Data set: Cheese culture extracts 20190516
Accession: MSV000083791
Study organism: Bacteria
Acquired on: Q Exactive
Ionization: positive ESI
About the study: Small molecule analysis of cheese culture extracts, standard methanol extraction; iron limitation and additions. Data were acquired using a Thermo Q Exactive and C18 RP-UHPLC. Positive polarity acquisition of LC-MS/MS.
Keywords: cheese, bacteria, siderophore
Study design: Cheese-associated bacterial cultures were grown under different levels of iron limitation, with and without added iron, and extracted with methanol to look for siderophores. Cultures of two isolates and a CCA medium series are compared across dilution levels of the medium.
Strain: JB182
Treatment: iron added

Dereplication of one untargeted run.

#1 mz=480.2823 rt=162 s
70.0655 = 834 "C4H8N+"; 86.0966 = 78 "C5H12N+"; 116.0707 = 91 "C5H10NO2+"; 127.0867 = 163 "C6H11N2O+";
155.0817 = 999 "C7H11N2O2+"; 183.0771 = 27; 183.1494 = 870 "C10H19N2O+"; 211.1443 = 124 "C11H19N2O2+";
240.1708 = 143 "C12H22N3O2+"; 252.1345 = 254 "C12H18N3O3+"; 268.1660 = 59 "C13H22N3O3+"; 326.2073 = 23;
337.2238 = 579 "C17H29N4O3+"; 365.2188 = 359 "C18H29N4O4+"; 480.2819 = 106 "C23H38N5O6+ (precursor)"
Likely formula C23H37N5O6 ([M+H]+, ion C23H38N5O6+). Class: Polypeptides. (p = 1.00).
Structure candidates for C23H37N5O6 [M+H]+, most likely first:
CCC(C)C(NC(=O)C1CCCN1C(=O)CNC(=O)C1CCCN1)C(=O)N1CCCC1C(=O)O 0.51
CC(C)CC(NC(=O)C1CCCN1C(=O)CNC(=O)C1CCCN1)C(=O)N1CCCC1C(=O)O (in silico) 0.03
not listed 0.46

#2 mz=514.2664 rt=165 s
70.0655 = 708 "C4H8N+"; 116.0707 = 417 "C5H10NO2+"; 120.0809 = 42 "C8H10N+"; 127.0867 = 60 "C6H11N2O+";
155.0816 = 321 "C7H11N2O2+"; 173.0923 = 528 "C7H13N2O3+"; 217.1339 = 181 "C13H17N2O+"; 245.1287 = 85 "C14H17N2O2+";
270.1451 = 999 "C12H20N3O4+"; 417.2136 = 28; 514.2664 = 23 "C26H36N5O6+ (precursor)"
Composition C26H36N5O6+; not identified further. Class: Polypeptides. (p = 1.00)

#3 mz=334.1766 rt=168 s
70.0655 = 49 "C4H8N+"; 84.0809 = 24; 86.0966 = 592 "C5H12N+"; 112.0760 = 22;
130.0653 = 100 "C9H8N+"; 132.0444 = 23; 148.0757 = 29; 157.0762 = 51 "C10H9N2+";
158.0603 = 111 "C10H8NO+"; 159.0918 = 80 "C10H11N2+"; 171.1129 = 26; 175.0868 = 563 "C10H11N2O+";
203.0816 = 174 "C11H11N2O2+"; 204.0659 = 51 "C11H10NO3+"; 221.0924 = 999 "C11H13N2O3+"; 272.1758 = 26;
299.1395 = 35; 316.1657 = 51 "C17H22N3O3+ (loss of H2O)"; 334.1761 = 111 "C17H24N3O4+ (precursor)"
Likely formula C17H23N3O4 ([M+H]+, ion C17H24N3O4+). Class: Carboxylic acids and derivatives. (p = 0.97).
Structure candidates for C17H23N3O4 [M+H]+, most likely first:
CC(C)CC(N)C(=O)NC(CC1C(=O)Nc2ccccc21)C(=O)O (in silico) 0.11
not listed 0.89

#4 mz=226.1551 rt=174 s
70.0655 = 81 "C4H8N+"; 84.0810 = 94 "C5H10N+"; 125.0710 = 158 "C6H9N2O+"; 129.1023 = 22;
153.0659 = 22; 167.0816 = 46 "C8H11N2O2+ (loss of C3H9N)"; 181.1337 = 57 "C10H17N2O+ (loss of CH3NO)"; 209.1287 = 999 "C11H17N2O2+ (loss of NH3)";
226.1553 = 546 "C11H20N3O2+ (precursor)"
Composition C11H20N3O2+; not identified further. Class: Carboxylic acids and derivatives. (p = 0.99)

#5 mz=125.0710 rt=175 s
55.0184 = 32 "C3H3O+ (loss of C3H6N2)"; 55.0548 = 41 "C4H7+ (loss of C2H2N2O)"; 56.0500 = 34 "C3H6N+ (loss of C3H3NO)"; 57.0339 = 10 "C3H5O+ (loss of C3H4N2)";
67.0545 = 10 "C5H7+ (loss of CH2N2O)"; 69.0339 = 36 "C4H5O+ (loss of C2H4N2)"; 69.0703 = 28 "C5H9+ (loss of CN2O)"; 70.0655 = 39 "C4H8N+ (loss of C2HNO)";
79.0545 = 70; 80.0499 = 11 "C5H6N+ (loss of CH3NO)"; 81.0700 = 50; 82.0654 = 13 "C5H8N+ (loss of HNCO)";
83.0493 = 51 "C5H7O+ (loss of CH2N2)"; 83.0608 = 14 "C4H7N2+ (loss of C2H2O)"; 83.0857 = 14; 84.0444 = 13 "C4H6NO+ (loss of C2H3N)";
86.9913 = 9; 91.0544 = 10; 91.8679 = 19; 95.0488 = 12;
97.0397 = 13 "C4H5N2O+ (loss of C2H4)"; 97.0649 = 40; 97.0762 = 119 "C5H9N2+ (loss of CO)"; 107.0858 = 91;
108.0447 = 12 "C6H6NO+ (loss of NH3)"; 125.0711 = 999 "C6H9N2O+ (precursor)"
Composition C6H9N2O+; not identified further. May be an in-source fragment. (p = 0.97)

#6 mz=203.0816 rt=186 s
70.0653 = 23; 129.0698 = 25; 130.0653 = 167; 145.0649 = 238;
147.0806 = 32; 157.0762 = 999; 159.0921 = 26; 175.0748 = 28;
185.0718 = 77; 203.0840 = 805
Unknown.

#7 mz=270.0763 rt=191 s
70.0654 = 35; 81.0336 = 13; 84.0810 = 29; 88.0393 = 35 "C3H6NO2+";
95.0856 = 15; 96.0889 = 17; 110.0713 = 21; 123.0805 = 35;
124.0396 = 21 "C6H6NO2+"; 124.0840 = 37; 126.0550 = 13; 142.0505 = 30;
144.0659 = 14; 185.0596 = 25 "C12H9O2+ (loss of C3H3NO2)"; 197.0592 = 15; 207.1573 = 19;
209.0598 = 13; 213.0547 = 329 "C13H9O3+ (loss of C2H3NO)"; 214.0862 = 68 "C13H12NO2+ (loss of C2O2)"; 224.0702 = 69 "C14H10NO2+ (loss of CH2O2)";
225.0547 = 28 "C14H9O3+ (loss of CH3NO)"; 227.0700 = 41 "C14H11O3+ (loss of HNCO)"; 241.0498 = 376 "C14H9O4+ (loss of CH3N)"; 242.0813 = 276 "C14H12NO3+ (loss of CO)";
252.0670 = 41; 252.1132 = 84; 253.0496 = 42 "C15H9O4+ (loss of NH3)"; 270.0763 = 999 "C15H12NO4+ (precursor)"
Composition C15H12NO4+; not identified further. (p = 0.99)

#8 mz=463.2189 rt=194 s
70.0655 = 147 "C4H8N+"; 72.0811 = 26; 84.0810 = 37; 86.0966 = 221 "C5H12N+";
110.0714 = 37; 117.0367 = 26; 120.0809 = 999 "C8H10N+"; 162.0914 = 27;
201.1234 = 84 "C9H17N2O3+"; 203.0663 = 20; 207.1130 = 62 "C11H15N2O2+"; 217.0975 = 103 "C12H13N2O2+";
235.1084 = 31; 235.1181 = 26; 332.1245 = 128 "C16H18N3O5+"; 350.1351 = 148 "C16H20N3O6+";
435.2263 = 21
Likely formula C22H30N4O7 ([M+H]+, ion C22H31N4O7+). Class: Carboxylic acids and derivatives. (p = 0.96).
Structure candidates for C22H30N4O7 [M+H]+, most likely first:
CCC(C)C1NC(=O)C(CC(=O)O)NC(=O)C(CO)NC(=O)C(Cc2ccccc2)NC1=O (in silico) 0.11
CCC(C)C1NC(=O)C(Cc2ccccc2)NC(=O)C(CO)NC(=O)C(CC(=O)O)NC1=O (in silico) 0.09
not listed 0.80

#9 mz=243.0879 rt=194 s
170.0710 = 5; 172.0870 = 192 "C10H10N3+ (loss of C2HNO2)"; 174.1028 = 7; 190.0974 = 10;
198.0661 = 30 "C11H8N3O+ (loss of CH3NO)"; 200.0820 = 51 "C11H10N3O+ (loss of HNCO)"; 216.0770 = 166 "C11H10N3O2+ (loss of HCN)"; 218.0935 = 6;
243.0879 = 999 "C12H11N4O2+ (precursor)"
C12H10N4O2, seen as [M+H]+. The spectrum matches lumichrome, Cc1cc2nc3nc(O)nc(O)c3nc2cc1C (MSI level 2). Belongs to Organoheterocyclic compounds / Pteridines and derivatives.

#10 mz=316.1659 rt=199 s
73.0399 = 23 "C2H5N2O+"; 84.0809 = 23 "C5H10N+"; 86.0965 = 167 "C5H12N+"; 120.0809 = 31 "C8H10N+";
126.0915 = 22 "C7H12NO+"; 127.1230 = 61 "C7H15N2+"; 130.0652 = 222 "C9H8N+"; 132.0445 = 21 "C8H6NO+";
134.0601 = 112 "C8H8NO+"; 146.0601 = 171 "C9H8NO+"; 150.0915 = 48 "C9H12NO+"; 155.1180 = 226 "C8H15N2O+";
157.0761 = 304 "C10H9N2+"; 158.0601 = 167 "C10H8NO+"; 159.0919 = 23 "C10H11N2+"; 165.1023 = 22 "C9H13N2O+";
166.1102 = 29; 167.1180 = 21 "C9H15N2O+"; 171.1129 = 362 "C8H15N2O2+"; 175.0867 = 346 "C10H11N2O+";
183.1129 = 154 "C9H15N2O2+"; 185.0710 = 74 "C11H9N2O+"; 195.1129 = 52 "C10H15N2O2+"; 243.1494 = 148 "C15H19N2O+ (loss of C2H3NO2)";
270.1602 = 286 "C16H20N3O+ (loss of CH2O2)"; 288.1709 = 47 "C16H22N3O2+ (loss of CO)"; 298.1552 = 999 "C17H20N3O2+ (loss of H2O)"; 316.1657 = 428 "C17H22N3O3+ (precursor)"
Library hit: CC(C)CC1NC(=O)C2CC3(O)c4ccccc4NC3N2C1=O; C17H21N3O3; [M+H]+. No standard was run, so an isomer is possible. Compound class: Organoheterocyclic compounds > Indoles and derivatives.

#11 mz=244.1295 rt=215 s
70.0655 = 999 "C4H8N+"; 84.0445 = 26; 115.0866 = 21; 130.0499 = 176 "C5H8NO3+";
147.0765 = 463 "C5H11N2O3+ (loss of C5H7NO)"; 227.1029 = 67 "C10H15N2O4+ (loss of NH3)"; 244.1294 = 330 "C10H18N3O4+ (precursor)"
Composition C10H18N3O4+; not identified further. Class: Carboxylic acids and derivatives. (p = 1.00)

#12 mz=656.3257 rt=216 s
70.0292 = 36; 70.0655 = 999 "C4H8N+"; 72.0812 = 27; 84.0809 = 29;
86.0966 = 160 "C5H12N+"; 115.0867 = 170 "C5H11N2O+"; 125.0709 = 28; 129.1022 = 28;
130.0502 = 76 "C5H8NO3+"; 138.1278 = 27; 147.0766 = 316 "C5H11N2O3+"; 157.0608 = 29;
167.0816 = 79 "C8H11N2O2+"; 175.0714 = 58 "C6H11N2O4+"; 183.1492 = 40 "C10H19N2O+"; 211.1440 = 29;
213.0872 = 172 "C9H13N2O4+"; 227.1031 = 67 "C10H15N2O4+"; 244.1295 = 700 "C10H18N3O4+"; 254.1134 = 23;
281.1497 = 25; 282.1086 = 181 "C12H16N3O5+"; 300.1182 = 130 "C10H16N6O5+•"; 367.1975 = 66;
385.2083 = 83; 395.1924 = 72; 413.2042 = 66 "C18H29N4O7+"; 656.3259 = 89 "C28H46N7O11+ (precursor)"
Likely formula C28H45N7O11 ([M+H]+, ion C28H46N7O11+). Class: Polypeptides. (p = 0.99)
